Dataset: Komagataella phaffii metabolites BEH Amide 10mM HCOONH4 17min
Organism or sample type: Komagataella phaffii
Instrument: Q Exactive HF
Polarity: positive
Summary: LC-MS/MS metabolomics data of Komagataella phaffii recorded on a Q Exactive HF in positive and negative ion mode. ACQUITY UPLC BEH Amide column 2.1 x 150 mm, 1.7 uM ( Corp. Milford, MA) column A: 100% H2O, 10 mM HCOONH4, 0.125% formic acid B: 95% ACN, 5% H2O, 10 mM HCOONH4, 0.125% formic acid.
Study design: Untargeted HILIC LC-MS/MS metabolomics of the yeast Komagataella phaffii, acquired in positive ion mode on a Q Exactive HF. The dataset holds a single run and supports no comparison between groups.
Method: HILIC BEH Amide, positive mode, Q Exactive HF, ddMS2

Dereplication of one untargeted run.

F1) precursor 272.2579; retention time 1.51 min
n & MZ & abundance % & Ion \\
1 & 272.2581 & 100 & C16H34NO2+ (precursor) \\
2 & 183.1743 & 60 & C12H23O+ (loss of C4H11NO) \\
3 & 230.1402 & 6 &  \\
4 & 90.0913 & 5 & C4H12NO+ \\
5 & 231.1241 & 4 &  \\
6 & 71.0491 & 3 & C4H7O+ \\
7 & 95.0854 & 3 & C7H11+ \\
8 & 109.1013 & 2 & C8H13+ \\
9 & 83.0853 & 2 &  \\
10 & 99.0805 & 2 &  \\
11 & 77.9260 & 2 &  \\
12 & 85.1012 & 2 &  \\
13 & 90.0547 & 2 &  \\
14 & 71.0854 & 2 &  \\
15 & 97.1012 & 2 &  \\
16 & 127.1118 & 2 &  \\
17 & 252.1724 & 2 &  \\
18 & 82.9791 & 2 &  \\
Identity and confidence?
The ion is C16H34NO2+.

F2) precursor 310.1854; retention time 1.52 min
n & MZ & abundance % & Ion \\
1 & 160.0968 & 100 & C7H14NO3+ \\
2 & 204.1230 & 75 & C9H18NO4+ \\
3 & 248.1496 & 16 & C11H22NO5+ (loss of C2H6O2) \\
4 & 176.1279 & 15 & C8H18NO3+ \\
5 & 282.1900 & 10 &  \\
6 & 132.1020 & 10 & C6H14NO2+ \\
7 & 72.0444 & 8 & C3H6NO+ \\
8 & 89.0598 & 8 & C4H9O2+ \\
9 & 220.1542 & 7 & C10H22NO4+ (loss of C3H6O3) \\
10 & 59.0494 & 5 & C3H7O+ \\
11 & 70.0651 & 5 & C4H8N+ \\
12 & 303.2169 & 5 &  \\
13 & 116.0705 & 4 &  \\
14 & 114.0915 & 3 &  \\
15 & 252.2326 & 2 &  \\
16 & 178.0761 & 2 &  \\
17 & 148.0414 & 2 &  \\
18 & 215.0891 & 2 &  \\
Best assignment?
Ion C13H28NO7+, likely [M+H]+ of C13H27NO7; structure open.
Possible structures for C13H27NO7 [M+H]+ (probability): O=CN(CCOCCOCCO)CCOCCOCCO (in silico): 0.16 | CNC(=O)COCCOCCOCCOCCOCCO: 0.05 | something else: 0.79

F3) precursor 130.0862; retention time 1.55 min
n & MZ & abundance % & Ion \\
1 & 74.0964 & 100 & C4H12N+ (loss of C2O2) \\
2 & 57.0701 & 99 & C4H9+ (loss of C2H3NO2) \\
3 & 88.1121 & 8 &  \\
4 & 72.0807 & 3 &  \\
5 & 84.0444 & 2 &  \\
6 & 53.0025 & 1 &  \\
What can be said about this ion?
The ion is C6H12NO2+.

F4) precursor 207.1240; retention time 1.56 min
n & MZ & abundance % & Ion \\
1 & 165.1135 & 100 & C8H13N4+ (loss of C2H2O) \\
2 & 73.0648 & 19 & C4H9O+ \\
3 & 124.0869 & 14 & C6H10N3+ (loss of C4H5NO) \\
4 & 89.0597 & 13 &  \\
5 & 148.0871 & 12 & C8H10N3+ (loss of C2H5NO) \\
6 & 83.0604 & 11 & C4H7N2+ \\
7 & 207.1241 & 11 & C10H15N4O+ (precursor) \\
8 & 166.0975 & 9 & C8H12N3O+ (loss of C2H3N) \\
9 & 59.0492 & 6 & C3H7O+ \\
10 & 87.0441 & 4 &  \\
11 & 57.0701 & 3 &  \\
12 & 89.8764 & 3 &  \\
Best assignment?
The ion is C10H15N4O+.

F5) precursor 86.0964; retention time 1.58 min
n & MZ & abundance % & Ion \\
1 & 86.0964 & 100 & C5H12N+ (precursor) \\
2 & 71.0730 & 36 &  \\
3 & 56.0497 & 6 & C3H6N+ (loss of C2H6) \\
Identity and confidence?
The ion is C5H12N+.

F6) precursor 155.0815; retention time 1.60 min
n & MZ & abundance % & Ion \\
1 & 137.0710 & 100 & C7H9N2O+ (loss of H2O) \\
2 & 67.0543 & 56 & C5H7+ (loss of C2H4N2O2) \\
3 & 98.9842 & 33 &  \\
4 & 109.1013 & 24 &  \\
5 & 127.0755 & 13 &  \\
6 & 55.0545 & 11 & C4H7+ \\
7 & 81.0699 & 8 & C6H9+ (loss of CH2N2O2) \\
8 & 155.0815 & 8 & C7H11N2O2+ (precursor) \\
9 & 83.0855 & 8 & C6H11+ (loss of CN2O2) \\
10 & 95.0852 & 4 &  \\
11 & 69.0700 & 4 &  \\
12 & 109.0761 & 3 &  \\
13 & 69.0007 & 3 &  \\
14 & 73.0762 & 3 &  \\
15 & 61.0913 & 3 &  \\
What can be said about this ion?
The ion is C7H11N2O2+.

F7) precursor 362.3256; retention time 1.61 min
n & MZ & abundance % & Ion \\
1 & 362.3260 & 100 & C20H44NO4+ (precursor) \\
2 & 256.2632 & 70 & C16H34NO+ \\
3 & 300.2894 & 27 & C18H38NO2+ (loss of C2H6O2) \\
4 & 344.3156 & 8 & C20H42NO3+ (loss of H2O) \\
5 & 212.2367 & 5 & C14H30N+ \\
6 & 88.0759 & 4 & C4H10NO+ \\
7 & 208.2626 & 2 &  \\
8 & 213.9113 & 2 &  \\
9 & 95.1143 & 2 &  \\
10 & 185.9144 & 2 &  \\
11 & 173.2214 & 2 &  \\
12 & 63.9569 & 2 &  \\
What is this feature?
Ion C20H44NO4+, likely [M+H]+ of C20H43NO4; structure open. Class: Organonitrogen compounds.
Possible structures for C20H43NO4 [M+H]+ (probability): CCCCCCCCCCCCN(CCOCCO)CCOCCO: 0.36 | something else: 0.64

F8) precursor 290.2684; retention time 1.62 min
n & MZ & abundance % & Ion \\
1 & 290.2687 & 100 & C16H36NO3+ (precursor) \\
2 & 242.2477 & 51 & C15H32NO+ (loss of CH4O2) \\
3 & 122.0811 & 12 & C4H12NO3+ \\
4 & 74.0601 & 10 & C3H8NO+ \\
5 & 118.0862 & 5 & C5H12NO2+ \\
6 & 58.0653 & 4 & C3H8N+ \\
7 & 56.0495 & 4 & C3H6N+ \\
8 & 272.2577 & 3 & C16H34NO2+ (loss of H2O) \\
9 & 88.0756 & 3 & C4H10NO+ \\
10 & 57.0700 & 2 &  \\
11 & 85.0111 & 2 &  \\
12 & 225.0744 & 2 &  \\
13 & 135.0548 & 2 &  \\
14 & 71.0854 & 1 &  \\
15 & 71.0495 & 1 &  \\
Which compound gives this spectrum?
The ion is C16H36NO3+. Class: Organonitrogen compounds.

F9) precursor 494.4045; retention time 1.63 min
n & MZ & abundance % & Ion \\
1 & 494.4053 & 100 & C26H56NO7+ (precursor) \\
2 & 300.2895 & 53 & C18H38NO2+ \\
3 & 344.3158 & 47 & C20H42NO3+ \\
4 & 256.2634 & 46 & C16H34NO+ \\
5 & 388.3420 & 31 & C22H46NO4+ \\
6 & 432.3679 & 19 & C24H50NO5+ (loss of C2H6O2) \\
7 & 476.3953 & 11 & C26H54NO6+ (loss of H2O) \\
8 & 89.0596 & 3 &  \\
9 & 54.9323 & 3 &  \\
10 & 212.2375 & 2 &  \\
11 & 88.0756 & 2 &  \\
12 & 240.2685 & 2 &  \\
13 & 303.2116 & 1 &  \\
14 & 344.3403 & 1 &  \\
15 & 238.2530 & 1 &  \\
16 & 344.2915 & 1 &  \\
17 & 70.0651 & 1 &  \\
18 & 133.0857 & 1 &  \\
What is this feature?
Ion C26H56NO7+, likely [M+H]+ of C26H55NO7; structure open.
Possible structures for C26H55NO7 [M+H]+ (probability): CCCCCCCCCCCCN(CCOCCOCCO)CCOCCOCCOCCO (in silico): 0.22 | something else: 0.78

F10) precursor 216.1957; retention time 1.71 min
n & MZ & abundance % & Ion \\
1 & 198.1853 & 100 & C12H24NO+ (loss of H2O) \\
2 & 216.1957 & 31 & C12H26NO2+ (precursor) \\
3 & 100.0758 & 12 & C5H10NO+ \\
4 & 86.0600 & 5 & C4H8NO+ \\
5 & 53.9254 & 2 &  \\
6 & 164.0443 & 2 &  \\
What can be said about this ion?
Ion C12H26NO2+, likely [M+H]+ of C12H25NO2; structure open.

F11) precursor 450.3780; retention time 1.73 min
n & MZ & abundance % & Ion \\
1 & 256.2634 & 100 & C16H34NO+ \\
2 & 450.3789 & 95 & C24H52NO6+ (precursor) \\
3 & 344.3158 & 51 & C20H42NO3+ \\
4 & 432.3682 & 22 & C24H50NO5+ (loss of H2O) \\
5 & 300.2895 & 4 &  \\
6 & 102.0915 & 2 &  \\
7 & 89.0597 & 2 &  \\
8 & 88.0757 & 2 &  \\
9 & 50.0408 & 2 &  \\
10 & 388.3408 & 2 &  \\
11 & 212.2371 & 2 &  \\
12 & 344.3402 & 1 &  \\
13 & 423.1524 & 1 &  \\
14 & 205.9642 & 1 &  \\
15 & 383.8497 & 1 &  \\
16 & 327.8344 & 1 &  \\
17 & 413.3866 & 1 &  \\
18 & 221.7785 & 1 &  \\
What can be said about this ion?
Ion C24H52NO6+, likely [M+H]+ of C24H51NO6; structure open.
Possible structures for C24H51NO6 [M+H]+ (probability): CCCCCCCCCCCCN(CCOCCOCCO)CCOCCOCCO: 0.16 | CCCCCCCCCCCCN(CCOCCO)CCOCCOCCOCCO (in silico): 0.15 | something else: 0.69

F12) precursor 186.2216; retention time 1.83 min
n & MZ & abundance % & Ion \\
1 & 186.2216 & 100 & C12H28N+ (precursor) \\
2 & 57.0701 & 82 & C4H9+ \\
3 & 71.0855 & 63 & C5H11+ \\
4 & 85.1012 & 32 & C6H13+ \\
5 & 168.1020 & 5 &  \\
6 & 116.1070 & 5 &  \\
7 & 151.0753 & 5 &  \\
8 & 129.9270 & 5 &  \\
9 & 70.0051 & 4 &  \\
What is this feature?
The ion is C12H28N+. Class: Organonitrogen compounds.
